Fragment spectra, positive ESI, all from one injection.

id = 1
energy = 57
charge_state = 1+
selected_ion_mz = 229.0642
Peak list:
229.0643   100 "C9H13N2O3S+ (precursor)";
70.0657   76 "C4H8N+ (C5H5NO3S lost)";
212.0377   73 "C9H10NO3S+ (NH3 lost)";
116.0708   48 "C5H10NO2+ (C4H3NOS lost)";
86.0969   34;
108.0447   17 "C6H6NO+ (C3H7NO2S lost)";
158.0272   16 "C6H8NO2S+ (C3H5NO lost)";
58.9955   15 "C2H3S+ (C7H10N2O3 lost)";
82.0656   15 "C5H8N+ (C4H5NO3S lost)";
80.0499   12 "C5H6N+ (C4H7NO3S lost)";
212.1476   10;
186.0588   8 "C8H12NO2S+ (HNCO lost)";
125.0710   8 "C6H9N2O+ (C3H4O2S lost)";
53.0391   6 "C4H5+ (C5H8N2O3S lost)";
72.0814   5 "C4H10N+ (C5H3NO3S lost)";
84.0813   4 "C5H10N+ (C4H3NO3S lost)";
85.0401   4 "C3H5N2O+ (C6H8O2S lost)";
86.9901   3 "C3H3OS+ (C6H10N2O2 lost)";
112.0218   3 "C5H6NS+ (C4H7NO3 lost)";
86.0061   3;
184.0431   3;
128.0900   3;
69.0703   2;
85.0110   2;
132.0114   2
ID: Tentative composition C9H13N2O3S+. Estimated probability 0.74. RT = 2.3 min

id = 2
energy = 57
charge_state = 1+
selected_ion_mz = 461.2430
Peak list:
229.1548   100 "C11H21N2O3+";
70.0657   92 "C4H8N+";
205.1007   10 "C8H17N2O2S+";
157.0970   9 "C7H13N2O2+";
61.0112   8 "C2H5S+";
56.0501   7 "C3H6N+";
101.0714   5 "C4H9N2O+";
233.0957   5;
74.0605   5 "C3H8NO+";
68.0499   3
ID: The ion is C20H37N4O6S+. Estimated probability 1.00. RT = 2.3 min

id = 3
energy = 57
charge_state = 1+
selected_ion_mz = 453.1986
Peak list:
70.0657   100 "C4H8N+";
227.1021   52;
209.0917   41 "C10H13N2O3+";
213.1233   26 "C10H17N2O3+";
84.0450   18 "C4H6NO+";
181.0973   14 "C9H13N2O2+";
229.1566   10;
169.8674   7;
208.8027   6;
84.0811   6 "C5H10N+"
ID: The ion is C20H29N4O8+. Estimated probability 0.97. RT = 1.1 min

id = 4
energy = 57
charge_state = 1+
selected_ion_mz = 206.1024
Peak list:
100.0760   100 "C5H10NO+ (C3H6O4 lost)";
146.0813   68 "C6H12NO3+ (C2H4O2 lost)";
160.0969   41 "C7H14NO3+ (CH2O2 lost)";
206.1024   36 "C8H16NO5+ (precursor)";
102.0553   34 "C4H8NO2+ (C4H8O3 lost)";
82.0656   32 "C5H8N+ (C3H8O5 lost)";
56.0501   31 "C3H6N+ (C5H10O5 lost)";
188.0921   18 "C8H14NO4+ (H2O lost)";
142.0861   15 "C7H12NO2+ (CH2O2 + H2O lost)";
128.0708   15 "C6H10NO2+ (C2H6O3 lost)";
114.0913   8 "C6H12NO+ (C2H4O4 lost)";
72.0813   7 "C4H10N+ (C4H6O5 lost)";
84.0813   6 "C5H10N+ (C3H6O5 lost)";
84.0446   4 "C4H6NO+ (C4H10O4 lost)";
74.0605   4;
80.0498   4;
57.0579   3;
170.0816   3;
86.0605   3
ID: C8H16NO5+; most likely C8H15NO5 as [M+H]+. No structure assigned. Class: Carboxylic acids and derivatives. Estimated probability 1.00. RT = 1.7 min.
Ranked candidates for C8H15NO5 [M+H]+: COC(=O)C(C)NC(C(=O)O)C(C)O (in silico): 7%; CC(CC(=O)O)NC(C(=O)O)C(C)O (in silico): 3%; not listed: 90%

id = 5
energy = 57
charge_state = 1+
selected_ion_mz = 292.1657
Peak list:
292.1656   100 "C15H22N3O3+ (precursor)";
107.0494   49 "C7H7O+ (C8H15N3O2 lost)";
275.1390   44 "C15H19N2O3+ (NH3 lost)";
85.0401   38 "C3H5N2O+";
84.0812   33 "C5H10N+";
136.0758   20 "C8H10NO+ (C7H12N2O2 lost)";
91.0546   18 "C7H7+";
146.0598   9 "C9H8NO+ (C6H14N2O2 lost)";
202.1223   6 "C13H16NO+ (C2H6N2O2 lost)";
112.0760   6 "C6H10NO+ (C9H12N2O2 lost)";
247.1439   6 "C14H19N2O2+ (CH3NO lost)";
129.1022   5 "C6H13N2O+ (C9H9NO2 lost)";
113.0346   5 "C4H5N2O2+ (C11H17NO lost)";
67.0546   4 "C5H7+";
95.0493   4 "C6H7O+ (C9H15N3O2 lost)";
119.0492   4 "C8H7O+ (C7H15N3O2 lost)";
169.0973   4 "C8H13N2O2+ (C7H9NO lost)";
114.0424   4;
163.0865   3 "C9H11N2O+ (C6H11NO2 lost)";
135.0674   2;
56.0500   2 "C3H6N+";
141.1019   2 "C7H13N2O+ (C8H9NO2 lost)";
79.0546   2;
173.0712   2;
174.0544   2;
147.0442   2;
105.0448   2;
219.0756   2;
53.0391   2;
65.0389   2
ID: The ion is C15H22N3O3+. Estimated probability 0.99. RT = 2.4 min

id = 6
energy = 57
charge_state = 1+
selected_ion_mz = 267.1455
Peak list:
267.1444   100 "C12H19N4O3+ (precursor)";
196.0952   77 "C8H12N4O2+•";
81.0452   74 "C4H5N2+ (C8H14N2O3 lost)";
122.0715   43 "C6H8N3+ (C6H11NO3 lost)";
195.0900   42 "C10H13NO3+•";
72.0813   39 "C4H10N+ (C8H9N3O3 lost)";
123.0792   20 "C6H9N3+•";
54.0344   15 "C3H4N+";
73.0846   12;
203.0797   12;
194.0826   11 "C10H12NO3+ (C2H7N3 lost)";
237.1358   11 "C11H17N4O2+ (CH2O lost)";
209.1399   11 "C10H17N4O+ (C2H2O2 lost)";
210.1110   10 "C9H14N4O2+•";
98.9847   8;
239.1501   8 "C11H19N4O2+ (CO lost)";
124.0872   8 "C6H10N3+ (C6H9NO3 lost)";
168.0769   5 "C7H10N3O2+ (C5H9NO lost)";
110.0605   5 "C6H8NO+ (C6H11N3O2 lost)";
82.0532   4;
110.0714   4 "C5H8N3+ (C7H11NO3 lost)";
70.0655   4 "C4H8N+ (C8H11N3O3 lost)";
139.0987   4 "C6H11N4+ (C6H8O3 lost)";
55.0422   4;
236.1261   3;
169.0851   3;
116.0582   3;
65.0390   2;
179.0693   2
ID: The ion is C12H19N4O3+. This ion alone may not settle the call. Estimated probability 0.98. RT = 1.5 min

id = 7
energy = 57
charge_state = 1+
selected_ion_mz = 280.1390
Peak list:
262.1285   100 "C11H20NO6+ (H2O lost)";
216.1231   27 "C10H18NO4+ (CH2O2 + H2O lost)";
72.0813   25 "C4H10N+";
84.0812   22 "C5H10N+ (C6H12O7 lost)";
244.1179   20 "C11H18NO5+ (2 H2O lost)";
235.1806   19;
151.1231   15;
55.0548   10 "C4H7+";
280.1405   9 "C11H22NO7+ (precursor)";
198.1126   8 "C10H16NO3+ (CH6O4 lost)";
234.1334   7 "C10H20NO5+ (CH2O2 lost)";
118.0864   7 "C5H12NO2+ (C6H10O5 lost)";
56.0501   7 "C3H6N+";
97.0287   6 "C5H5O2+ (C6H17NO5 lost)";
87.0320   6;
130.0864   6 "C6H12NO2+ (C5H10O5 lost)";
114.0915   5 "C6H12NO+ (C5H10O6 lost)";
112.0394   5 "C5H6NO2+ (C6H16O5 lost)";
69.0340   5 "C4H5O+";
102.0918   4 "C5H12NO+ (C6H10O6 lost)";
143.0580   4;
85.0291   4 "C4H5O2+ (C7H17NO5 lost)";
149.1072   4;
109.0761   4;
127.0391   4;
58.0293   4;
86.0967   3;
59.0371   3;
219.1855   3
ID: C11H22NO7+; most likely C11H21NO7 as [M+H]+. No structure assigned. Estimated probability 0.90. RT = 2.7 min.
Ranked candidates for C11H21NO7 [M+H]+: CC(C)C(NC(C=O)C(O)C(O)C(O)CO)C(=O)O: 14%; N-(1-deoxy-fructopyranos-1-yl)-valine betaine, CC(C)C(NCC1(O)OCC(O)C(O)C1O)C(=O)O: 10%; CC(C)C(NCC(=O)C(O)C(O)C(O)CO)C(=O)O: 7%; N-(1-Deoxy-1-fructosyl)valine, CC(C)C(NCC1(O)OC(CO)C(O)C1O)C(=O)O: 5%; CC(C)C(NC1OC(CO)C(O)C(O)C1O)C(=O)O: 4%; not listed: 60%

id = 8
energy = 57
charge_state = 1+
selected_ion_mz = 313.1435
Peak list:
91.0546   100 "C7H7+";
149.0234   30 "C8H5O3+ (C11H16O lost)";
65.0391   14 "C5H5+"
ID: The ion is C19H21O4+. Class: Benzene and substituted derivatives. Estimated probability 1.00. RT = 3.4 min

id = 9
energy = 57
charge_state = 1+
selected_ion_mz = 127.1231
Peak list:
84.0812   100 "C5H10N+ (C2H5N lost)";
58.0658   12 "C3H8N+ (C4H7N lost)";
127.1233   5 "C7H15N2+ (precursor)"
ID: The ion is C7H15N2+. Estimated probability 1.00. RT = 2.0 min

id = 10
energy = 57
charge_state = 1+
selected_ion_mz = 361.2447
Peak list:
72.0813   100 "C4H10N+";
84.0812   67 "C5H10N+";
214.1187   54 "C9H16N3O3+ (C7H17NO2 lost)";
361.2456   44 "C16H33N4O5+ (precursor)";
262.1036   35;
129.1024   32 "C6H13N2O+";
55.0548   24 "C4H7+";
84.0448   18 "C4H6NO+";
136.0395   18 "C7H6NO2+";
56.0501   14 "C3H6N+";
344.1447   11;
87.0557   10 "C3H7N2O+";
85.0288   9 "C4H5O2+";
197.0920   9 "C9H13N2O3+ (C7H20N2O2 lost)";
86.0970   9 "C5H12N+";
326.1360   9;
185.0561   8 "C7H9N2O4+ (C9H24N2O lost)";
244.0926   7;
245.0772   6;
148.0608   6 "C5H10NO4+";
228.0508   6;
70.0657   6 "C4H8N+";
57.0579   5;
186.1234   5 "C8H16N3O2+ (C8H17NO3 lost)";
70.0293   5 "C3H4NO+";
242.1873   5 "C12H24N3O2+ (C4H9NO3 lost)";
164.0345   5 "C8H6NO3+ (C8H27N3O2 lost)";
169.0973   5 "C8H13N2O2+ (C8H20N2O3 lost)";
130.0505   4 "C5H8NO3+";
127.0872   4 "C6H11N2O+";
147.1132   4 "C6H15N2O2+";
97.0402   4 "C4H5N2O+";
182.0455   4;
203.0670   4;
102.0554   4;
133.0612   4
ID: C16H33N4O5+; most likely C16H32N4O5 as [M+H]+. No structure assigned. Estimated probability 0.92. RT = 2.9 min

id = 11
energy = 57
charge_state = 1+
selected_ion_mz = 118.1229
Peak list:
72.0813   100 "C4H10N+ (C2H6O lost)";
118.1229   58 "C6H16NO+ (precursor)";
95.0496   27;
60.0814   23 "C3H10N+ (C3H6O lost)";
59.0498   22 "C3H7O+ (C3H9N lost)";
55.0548   21 "C4H7+ (C2H9NO lost)";
58.0658   14 "C3H8N+ (C3H8O lost)";
53.0392   9 "C4H5+ (C2H11NO lost)";
105.0450   9;
59.0736   6;
77.0391   5;
51.0235   5;
57.0578   4;
100.1127   3
ID: The ion is C6H16NO+. Estimated probability 1.00. RT = 1.5 min.
Ranked candidates: 2-methylcholine, CC(O)C[N+](C)(C)C as [M]+: 30%; 3-(trimethylazaniumyl)propan-1-olate, C[N+](C)(C)CCC[O-] as [M+H]+: 3%; not listed: 67%

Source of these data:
MS platform: Thermo Q Exactive HF hybrid Orbitrap
This injection: dose: 20 µM; treatment: Mirtazapine; run type: medium control; medium: Brain Heart Infusion; material: bacterial growth medium; chromatography: HILIC; ACQUITY UPLC BEH Amide (150 x 2.1mm,1.7um)
Dataset: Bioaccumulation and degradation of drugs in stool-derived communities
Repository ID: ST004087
